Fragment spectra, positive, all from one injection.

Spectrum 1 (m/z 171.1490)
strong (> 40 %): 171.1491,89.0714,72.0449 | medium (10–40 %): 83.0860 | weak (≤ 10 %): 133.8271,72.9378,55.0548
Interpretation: C9H19N2O+; most likely C9H18N2O as [M+H]+. No structure assigned. (p = 0.90). Eluted at 151 s.
Peak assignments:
171.1491 C9H19N2O+ precursor
89.0714 C3H9N2O+ (C6H10 lost)
83.0860 C6H11+ (C3H8N2O lost)
72.0449 C3H6NO+ (C6H13N lost)
55.0548 C4H7+
Structure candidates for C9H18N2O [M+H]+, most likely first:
3-Cyclohexyl-1,1-dimethylurea, CN(C)C(=O)NC1CCCCC1, p=0.28
none of these, p=0.72

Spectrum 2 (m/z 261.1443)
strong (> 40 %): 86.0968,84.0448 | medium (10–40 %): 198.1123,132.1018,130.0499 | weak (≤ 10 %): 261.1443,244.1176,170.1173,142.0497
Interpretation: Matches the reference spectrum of gamma-Glutamylleucine. Formula C11H20N2O5, ion [M+H]+, structure O=C(CCC(N)C(=O)O)NC(CC(C)C)C(=O)O. Stereochemistry is not determined. Eluted at 161 s.
Peak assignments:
261.1443 C11H21N2O5+ precursor
244.1176 C11H18NO5+ (NH3 lost)
198.1123 C10H16NO3+ (CH5NO2 lost)
170.1173 C9H16NO2+ (C2H5NO3 lost)
142.0497 C6H8NO3+
132.1018 C6H14NO2+
130.0499 C5H8NO3+
86.0968 C5H12N+
84.0448 C4H6NO+

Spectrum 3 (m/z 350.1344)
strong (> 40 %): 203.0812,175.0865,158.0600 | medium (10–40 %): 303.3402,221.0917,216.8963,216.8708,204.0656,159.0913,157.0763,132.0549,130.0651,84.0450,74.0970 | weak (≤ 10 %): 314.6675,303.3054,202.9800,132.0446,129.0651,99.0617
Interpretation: C16H20N3O6+; most likely C16H19N3O6 as [M+H]+. No structure assigned. (p = 0.94). Eluted at 164 s.
Peak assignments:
221.0917 C11H13N2O3+
204.0656 C11H10NO3+
203.0812 C11H11N2O2+
175.0865 C10H11N2O+
159.0913 C10H11N2+
158.0600 C10H8NO+
157.0763 C10H9N2+
132.0549 C7H6N3+
132.0446 C8H6NO+
130.0651 C9H8N+
129.0651 C5H9N2O2+
84.0450 C4H6NO+
74.0970 C4H12N+
Structure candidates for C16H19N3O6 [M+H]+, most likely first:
NC(CCC(=O)NC(CC1C(=O)Nc2ccccc21)C(=O)O)C(=O)O (in silico), p=0.14
none of these, p=0.86

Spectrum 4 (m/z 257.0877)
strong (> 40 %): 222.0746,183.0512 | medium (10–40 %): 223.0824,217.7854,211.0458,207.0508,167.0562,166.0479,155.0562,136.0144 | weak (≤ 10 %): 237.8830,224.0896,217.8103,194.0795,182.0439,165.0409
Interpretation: Best ion formula, uncertain: C9H13N4O5+. (p = 0.67). Eluted at 175 s.
Peak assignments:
222.0746 C9H10N4O3+•
211.0458 C7H7N4O4+ (C2H6O lost)
207.0508 C8H7N4O3+ (CH6O2 lost)
183.0512 C6H7N4O3+ (C3H6O2 lost)
167.0562 C6H7N4O2+ (C3H6O3 lost)
166.0479 C6H6N4O2+•
165.0409 C6H5N4O2+ (C3H8O3 lost)
155.0562 C5H7N4O2+

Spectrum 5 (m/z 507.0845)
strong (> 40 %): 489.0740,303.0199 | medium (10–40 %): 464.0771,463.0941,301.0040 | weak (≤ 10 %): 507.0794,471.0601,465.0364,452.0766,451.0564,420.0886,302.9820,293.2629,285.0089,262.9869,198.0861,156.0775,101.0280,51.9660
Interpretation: Precursor ion composition C20H13FN10O4P+; no structure assigned. Eluted at 176 s.
Peak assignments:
507.0794 C20H13FN10O4P+ precursor
489.0740 C20H11FN10O3P+ (H2O lost)
464.0771 C19H12FN9O3P+ (HNCO lost)

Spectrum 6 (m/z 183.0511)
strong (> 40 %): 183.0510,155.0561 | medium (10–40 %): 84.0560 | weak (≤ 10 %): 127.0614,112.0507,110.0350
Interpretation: Composition C6H7N4O3+; not identified further. Likely class: Pteridines and derivatives. (p = 1.00). Eluted at 179 s.
Peak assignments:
183.0510 C6H7N4O3+ precursor
155.0561 C5H7N4O2+ (CO lost)
127.0614 C4H7N4O+ (C2O2 lost)
84.0560 C3H6N3+ (C3HNO3 lost)

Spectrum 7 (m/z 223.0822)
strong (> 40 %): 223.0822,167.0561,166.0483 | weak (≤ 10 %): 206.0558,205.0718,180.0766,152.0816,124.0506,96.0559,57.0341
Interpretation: Composition C9H11N4O3+; not identified further. (p = 1.00). Eluted at 180 s.
Peak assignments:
223.0822 C9H11N4O3+ precursor
167.0561 C6H7N4O2+ (C3H4O lost)
166.0483 C6H6N4O2+•
124.0506 C5H6N3O+ (C4H5NO2 lost)
57.0341 C3H5O+

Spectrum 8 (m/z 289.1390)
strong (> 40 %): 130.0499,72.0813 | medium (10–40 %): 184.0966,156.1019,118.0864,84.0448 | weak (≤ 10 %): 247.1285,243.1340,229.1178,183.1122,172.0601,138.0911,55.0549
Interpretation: C12H21N2O6+; most likely C12H20N2O6 as [M+H]+. No structure assigned. (p = 1.00). Eluted at 183 s.
Peak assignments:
247.1285 C10H19N2O5+ (C2H2O lost)
184.0966 C9H14NO3+
183.1122 C9H15N2O2+
172.0601 C7H10NO4+
156.1019 C8H14NO2+
130.0499 C5H8NO3+
118.0864 C5H12NO2+
84.0448 C4H6NO+
72.0813 C4H10N+
Structure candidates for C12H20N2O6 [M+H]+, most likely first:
CC(=O)NC(CCC(=O)NC(C(=O)O)C(C)C)C(=O)O (in silico), p=0.22
none of these, p=0.78

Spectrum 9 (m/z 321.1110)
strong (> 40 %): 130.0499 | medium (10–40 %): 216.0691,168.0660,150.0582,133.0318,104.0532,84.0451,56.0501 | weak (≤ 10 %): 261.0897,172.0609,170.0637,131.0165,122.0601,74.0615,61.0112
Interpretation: C12H21N2O6S+; most likely C12H20N2O6S as [M+H]+. No structure assigned. (p = 1.00). Eluted at 191 s.
Peak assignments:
216.0691 C9H14NO3S+
172.0609 C7H10NO4+
170.0637 C8H12NOS+
168.0660 C8H10NO3+
150.0582 C5H12NO2S+
133.0318 C5H9O2S+
130.0499 C5H8NO3+
122.0601 C7H8NO+
104.0532 C4H10NS+
84.0451 C4H6NO+
61.0112 C2H5S+
56.0501 C3H6N+
Structure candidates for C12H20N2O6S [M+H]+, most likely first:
CSCCC(NC(=O)CCC(NC(C)=O)C(=O)O)C(=O)O (in silico), p=0.22
none of these, p=0.78

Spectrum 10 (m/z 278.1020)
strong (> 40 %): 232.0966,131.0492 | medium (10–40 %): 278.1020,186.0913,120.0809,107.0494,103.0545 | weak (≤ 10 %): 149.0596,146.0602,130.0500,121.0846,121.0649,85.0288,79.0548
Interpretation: C14H16NO5+; most likely C14H15NO5 as [M+H]+. No structure assigned. (p = 0.86). Eluted at 193 s.
Peak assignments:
278.1020 C14H16NO5+ precursor
232.0966 C13H14NO3+ (CH2O2 lost)
186.0913 C12H12NO+ (C2H4O4 lost)
149.0596 C9H9O2+
131.0492 C9H7O+
120.0809 C8H10N+
107.0494 C7H7O+
103.0545 C8H7+
Structure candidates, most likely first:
O=C(O)C1CCC(=O)N1C(Cc1ccccc1)C(=O)O as [M+H]+ (in silico), p=0.17
2-[[(1R)-1-carboxy-2-phenylethyl]amino]pentanedioic acid, O=C(O)CCC(NC(Cc1ccccc1)C(=O)O)C(=O)O as [M+H-H2O]+, p=0.07
O=C(O)C1CC(=O)N(C(Cc2ccccc2)C(=O)O)C1 as [M+H]+, p=0.05
CC(=CC(=O)O)C(=O)NC(Cc1ccccc1)C(=O)O as [M+H]+, p=0.04
none of these, p=0.67

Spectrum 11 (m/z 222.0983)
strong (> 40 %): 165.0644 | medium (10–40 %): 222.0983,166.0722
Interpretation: C9H12N5O2+; most likely C9H11N5O2 as [M+H]+. No structure assigned. Likely class: Pteridines and derivatives. (p = 0.99). Eluted at 195 s.
Peak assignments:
222.0983 C9H12N5O2+ precursor
166.0722 C6H8N5O+ (C3H4O lost)
165.0644 C6H7N5O+•
Structure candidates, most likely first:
Isosepiapterin, CCC(=O)C1=Nc2c([nH]c(N)nc2=O)NC1 as [M+H]+, p=0.30
Dihydrobiopterin, CC(O)C(O)C1=Nc2c([nH]c(N)nc2=O)NC1 as [M+H-H2O]+, p=0.04
none of these, p=0.66

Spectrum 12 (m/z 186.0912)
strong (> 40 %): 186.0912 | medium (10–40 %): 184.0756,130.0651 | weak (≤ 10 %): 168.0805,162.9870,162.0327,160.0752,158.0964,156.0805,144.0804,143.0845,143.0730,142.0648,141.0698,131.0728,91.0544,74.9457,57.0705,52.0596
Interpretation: Precursor ion composition C12H12NO+; no structure assigned. Eluted at 198 s.
Peak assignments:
186.0912 C12H12NO+ precursor
168.0805 C12H10N+ (H2O lost)
160.0752 C10H10NO+ (C2H2 lost)
158.0964 C11H12N+ (CO lost)
156.0805 C11H10N+ (CH2O lost)
143.0730 C10H9N+•
142.0648 C10H8N+ (C2H4O lost)
141.0698 C11H9+ (CH3NO lost)
130.0651 C9H8N+ (C3H4O lost)
91.0544 C7H7+ (C5H5NO lost)

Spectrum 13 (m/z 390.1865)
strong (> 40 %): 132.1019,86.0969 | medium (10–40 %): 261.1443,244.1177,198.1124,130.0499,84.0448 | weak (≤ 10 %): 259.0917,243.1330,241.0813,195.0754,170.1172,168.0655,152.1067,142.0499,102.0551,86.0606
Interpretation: C16H28N3O8+; most likely C16H27N3O8 as [M+H]+. No structure assigned. (p = 1.00). Eluted at 198 s.
Peak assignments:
261.1443 C11H21N2O5+
244.1177 C11H18NO5+
198.1124 C10H16NO3+
168.0655 C8H10NO3+
142.0499 C6H8NO3+
132.1019 C6H14NO2+
130.0499 C5H8NO3+
102.0551 C4H8NO2+
86.0969 C5H12N+
86.0606 C4H8NO+
84.0448 C4H6NO+
Structure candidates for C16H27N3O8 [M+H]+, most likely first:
CC(C)CC(NC(=O)CCC(NC(=O)CCC(N)C(=O)O)C(=O)O)C(=O)O (in silico), p=0.19
none of these, p=0.81

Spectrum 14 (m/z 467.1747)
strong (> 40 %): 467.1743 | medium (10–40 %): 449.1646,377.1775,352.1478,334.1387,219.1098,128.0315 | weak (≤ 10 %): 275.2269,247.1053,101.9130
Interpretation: C18H28N4NaO9+; most likely C18H28N4O9 as [M+Na]+. No structure assigned. Likely class: Polypeptides. Another ion of the same compound would help confirm this. (p = 0.92). Eluted at 211 s.
Peak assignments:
467.1743 C18H28N4NaO9+ precursor
449.1646 C18H26N4NaO8+ (H2O lost)
352.1478 C14H23N3NaO6+
334.1387 C16H23NaO6+•
247.1053 C11H16N2NaO3+
128.0315 C3H7NNaO3+

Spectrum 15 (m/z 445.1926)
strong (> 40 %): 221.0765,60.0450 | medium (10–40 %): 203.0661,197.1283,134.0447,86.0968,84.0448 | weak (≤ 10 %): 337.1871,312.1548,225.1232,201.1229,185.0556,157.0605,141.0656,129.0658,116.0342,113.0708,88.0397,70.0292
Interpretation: C18H29N4O9+; most likely C18H28N4O9 as [M+H]+. No structure assigned. Likely class: Polypeptides. (p = 0.99). Eluted at 214 s.
Peak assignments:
312.1548 C14H22N3O5+
225.1232 C11H17N2O3+
221.0765 C7H13N2O6+
203.0661 C7H11N2O5+
197.1283 C10H17N2O2+
134.0447 C4H8NO4+
129.0658 C5H9N2O2+
88.0397 C3H6NO2+
86.0968 C5H12N+
84.0448 C4H6NO+
60.0450 C2H6NO+
Structure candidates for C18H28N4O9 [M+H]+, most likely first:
CC(C)CC(NC(=O)C1CCC(=O)N1)C(=O)NC(CO)C(=O)NC(CC(=O)O)C(=O)O (in silico), p=0.17
CCC(C)C(NC(=O)C1CCC(=O)N1)C(=O)NC(CO)C(=O)NC(CC(=O)O)C(=O)O (in silico), p=0.03
none of these, p=0.80

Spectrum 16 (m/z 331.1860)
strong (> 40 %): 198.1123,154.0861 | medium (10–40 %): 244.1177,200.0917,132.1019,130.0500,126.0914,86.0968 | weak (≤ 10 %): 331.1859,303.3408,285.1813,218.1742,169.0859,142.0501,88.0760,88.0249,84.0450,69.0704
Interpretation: C15H27N2O6+; most likely C15H26N2O6 as [M+H]+. No structure assigned. (p = 0.99). Eluted at 215 s.
Peak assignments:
331.1859 C15H27N2O6+ precursor
244.1177 C11H18NO5+ (C4H9NO lost)
200.0917 C9H14NO4+
198.1123 C10H16NO3+
169.0859 C9H13O3+
154.0861 C8H12NO2+
142.0501 C6H8NO3+
132.1019 C6H14NO2+
130.0500 C5H8NO3+
126.0914 C7H12NO+
88.0760 C4H10NO+
86.0968 C5H12N+
84.0450 C4H6NO+
69.0704 C5H9+

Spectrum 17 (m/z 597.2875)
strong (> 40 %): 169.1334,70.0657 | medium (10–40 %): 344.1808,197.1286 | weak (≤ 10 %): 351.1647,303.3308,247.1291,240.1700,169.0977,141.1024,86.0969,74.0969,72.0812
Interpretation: C26H41N6O10+; most likely C26H40N6O10 as [M+H]+. No structure assigned. (p = 0.95). Eluted at 215 s.
Peak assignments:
351.1647 C15H27O9+
197.1286 C10H17N2O2+
169.1334 C9H17N2O+
72.0812 C4H10N+
70.0657 C4H8N+

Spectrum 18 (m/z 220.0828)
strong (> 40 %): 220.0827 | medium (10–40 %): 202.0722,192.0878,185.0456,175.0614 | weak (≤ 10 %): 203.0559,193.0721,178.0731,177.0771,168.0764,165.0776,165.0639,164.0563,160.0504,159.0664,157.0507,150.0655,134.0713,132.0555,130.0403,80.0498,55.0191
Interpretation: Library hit: CCC(=O)c1cnc2[nH]c(N)nc(=O)c2n1; C9H9N5O2; [M+H]+. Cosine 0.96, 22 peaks. Eluted at 222 s.
Peak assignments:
220.0827 C9H10N5O2+ precursor
203.0559 C9H7N4O2+ (NH3 lost)
202.0722 C9H8N5O+ (H2O lost)
193.0721 C8H9N4O2+ (HCN lost)
192.0878 C8H10N5O+ (CO lost)
185.0456 C9H5N4O+ (H2O + NH3 lost)
178.0731 C7H8N5O+ (C2H2O lost)
177.0771 C8H9N4O+ (HNCO lost)
175.0614 C8H7N4O+ (CH3NO lost)
165.0776 C7H9N4O+ (C2HNO lost)
164.0563 C6H6N5O+ (*c1cnc2[nH]c(N)nc(=O)c2n1)
160.0504 C8H6N3O+ (CH4N2O lost)
159.0664 C8H7N4+ (CH3NO2 lost)
157.0507 C8H5N4+ (CH5NO2 lost)
150.0655 C7H8N3O+ (C2H2N2O lost)
134.0713 C7H8N3+ (C2H2N2O2 lost)
132.0555 C7H6N3+ (C2H4N2O2 lost)
130.0403 C7H4N3+ (C2H6N2O2 lost)

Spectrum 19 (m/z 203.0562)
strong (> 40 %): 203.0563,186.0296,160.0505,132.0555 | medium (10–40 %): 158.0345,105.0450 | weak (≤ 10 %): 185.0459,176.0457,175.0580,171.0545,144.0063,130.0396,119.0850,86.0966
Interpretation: Composition C9H7N4O2+; not identified further. (p = 1.00). Eluted at 226 s.
Peak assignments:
203.0563 C9H7N4O2+ precursor
185.0459 C9H5N4O+ (H2O lost)
176.0457 C8H6N3O2+ (HCN lost)
160.0505 C8H6N3O+ (HNCO lost)
132.0555 C7H6N3+ (C2HNO2 lost)
130.0396 C7H4N3+ (C2H3NO2 lost)
105.0450 C6H5N2+ (C3H2N2O2 lost)

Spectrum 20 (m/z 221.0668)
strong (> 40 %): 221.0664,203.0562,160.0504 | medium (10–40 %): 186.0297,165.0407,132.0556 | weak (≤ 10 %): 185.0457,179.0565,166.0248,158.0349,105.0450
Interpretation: Level 2: 6-propionylpteridine-2,4(1H,3H)-dione | C9H8N4O3 | [M+H]+ | CCC(=O)c1cnc2[nH]c(=O)[nH]c(=O)c2n1. Eluted at 227 s.
Peak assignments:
221.0664 C9H9N4O3+ precursor
203.0562 C9H7N4O2+ (H2O lost)
185.0457 C9H5N4O+ (2 H2O lost)
179.0565 C7H7N4O2+ (C2H2O lost)
166.0248 C6H4N3O3+ (C3H5N lost)
165.0407 C6H5N4O2+ (*c1cnc2[nH]c(=O)[nH]c(=O)c2n1)
160.0504 C8H6N3O+ (CH3NO2 lost)
132.0556 C7H6N3+ (C2H3NO3 lost)
105.0450 C6H5N2+

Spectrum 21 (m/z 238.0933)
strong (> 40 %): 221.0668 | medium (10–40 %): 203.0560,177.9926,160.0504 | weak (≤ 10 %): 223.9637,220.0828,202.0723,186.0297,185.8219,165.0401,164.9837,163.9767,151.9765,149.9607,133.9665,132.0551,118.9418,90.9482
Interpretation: C9H12N5O3+; most likely C9H11N5O3 as [M+H]+. No structure assigned. (p = 0.91). Eluted at 228 s.
Peak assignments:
221.0668 C9H9N4O3+ (NH3 lost)
220.0828 C9H10N5O2+ (H2O lost)
203.0560 C9H7N4O2+ (H2O + NH3 lost)
165.0401 C6H5N4O2+ (C3H7NO lost)
160.0504 C8H6N3O+ (CH6N2O2 lost)

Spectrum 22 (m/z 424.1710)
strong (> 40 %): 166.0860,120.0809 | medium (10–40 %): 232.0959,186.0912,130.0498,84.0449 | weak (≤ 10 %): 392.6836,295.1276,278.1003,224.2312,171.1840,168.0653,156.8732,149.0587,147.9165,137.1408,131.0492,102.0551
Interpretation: C19H26N3O8+; most likely C19H25N3O8 as [M+H]+. No structure assigned. (p = 1.00). Eluted at 231 s.
Peak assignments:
186.0912 C12H12NO+
168.0653 C8H10NO3+
166.0860 C9H12NO2+
131.0492 C9H7O+
130.0498 C5H8NO3+
120.0809 C8H10N+
102.0551 C4H8NO2+
84.0449 C4H6NO+
Structure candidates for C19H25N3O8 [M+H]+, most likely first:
NC(CCC(=O)NC(CCC(=O)NC(Cc1ccccc1)C(=O)O)C(=O)O)C(=O)O (in silico), p=0.17
NC(CCC(=O)NC(CCC(=O)O)C(=O)NC(Cc1ccccc1)C(=O)O)C(=O)O (in silico), p=0.03
none of these, p=0.80

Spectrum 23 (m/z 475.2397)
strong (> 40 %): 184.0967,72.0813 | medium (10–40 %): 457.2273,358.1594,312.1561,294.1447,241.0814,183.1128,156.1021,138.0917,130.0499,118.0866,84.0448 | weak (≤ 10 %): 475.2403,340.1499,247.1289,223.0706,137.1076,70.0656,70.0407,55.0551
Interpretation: C20H35N4O9+; most likely C20H34N4O9 as [M+H]+. No structure assigned. (p = 0.99). Eluted at 236 s.
Peak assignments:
475.2403 C20H35N4O9+ precursor
340.1499 C15H22N3O6+
312.1561 C14H22N3O5+
294.1447 C14H20N3O4+
247.1289 C10H19N2O5+
241.0814 C10H13N2O5+
223.0706 C10H11N2O4+
184.0967 C9H14NO3+
183.1128 C9H15N2O2+
156.1021 C8H14NO2+
138.0917 C8H12NO+
137.1076 C8H13N2+
130.0499 C5H8NO3+
118.0866 C5H12NO2+
84.0448 C4H6NO+
72.0813 C4H10N+
70.0656 C4H8N+
55.0551 C4H7+
Structure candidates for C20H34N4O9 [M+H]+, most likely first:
CC(C)C(NC(=O)CCC(N)C(=O)NC(CCC(=O)NC(C(=O)O)C(C)C)C(=O)O)C(=O)O (in silico), p=0.15
none of these, p=0.85

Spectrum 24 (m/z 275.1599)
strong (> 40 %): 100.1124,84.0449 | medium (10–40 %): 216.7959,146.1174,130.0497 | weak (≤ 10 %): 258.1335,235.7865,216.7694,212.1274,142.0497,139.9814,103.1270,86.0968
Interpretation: Level 3: related to the [M+H]+ ion of gamma-Glutamylleucine, CC(C)CC(NC(=O)CCC(N)C(=O)O)C(=O)O, with +CH2 (+14.0157 Da). That gives C12H22N2O5 ([M+H]+). Suggests one more CH2 (methylated form or homolog). The link is tentative. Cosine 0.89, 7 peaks. Eluted at 238 s.
Peak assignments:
258.1335 C12H20NO5+ (NH3 lost)
212.1274 C11H18NO3+ (CH5NO2 lost)
146.1174 C7H16NO2+
142.0497 C6H8NO3+
130.0497 C5H8NO3+
100.1124 C6H14N+
86.0968 C5H12N+
84.0449 C4H6NO+

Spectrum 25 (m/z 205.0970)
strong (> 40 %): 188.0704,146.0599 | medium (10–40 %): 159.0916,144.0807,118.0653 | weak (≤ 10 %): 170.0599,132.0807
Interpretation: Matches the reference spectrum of Tryptophan. Formula C11H12N2O2, ion [M+H]+, structure C(N)(Cc1c[nH]c2ccccc12)C(=O)O. Could also be O=C(O)CNCc1c[nH]c2ccccc12. Eluted at 248 s.
Peak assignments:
188.0704 C11H10NO2+ (NH3 lost)
170.0599 C11H8NO+ (H2O + NH3 lost)
159.0916 C10H11N2+ (CH2O2 lost)
146.0599 C9H8NO+ (C2H5NO lost)
144.0807 C10H10N+ (CH3NO2 lost)
132.0807 C9H10N+ (C2H3NO2 lost)
118.0653 C8H8N+ (C3H5NO2 lost)

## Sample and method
Organism: Synechococcus elongatus
Mass spectrometer: Q Exactive HF
Preparation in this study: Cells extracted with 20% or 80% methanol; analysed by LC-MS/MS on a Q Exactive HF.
Genotype: cutA knockout
Extract: 20% methanol
Strain: PCC 7942
Data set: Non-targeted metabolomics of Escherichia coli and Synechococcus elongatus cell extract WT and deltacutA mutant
Tags: CutA, PII-like
Accession: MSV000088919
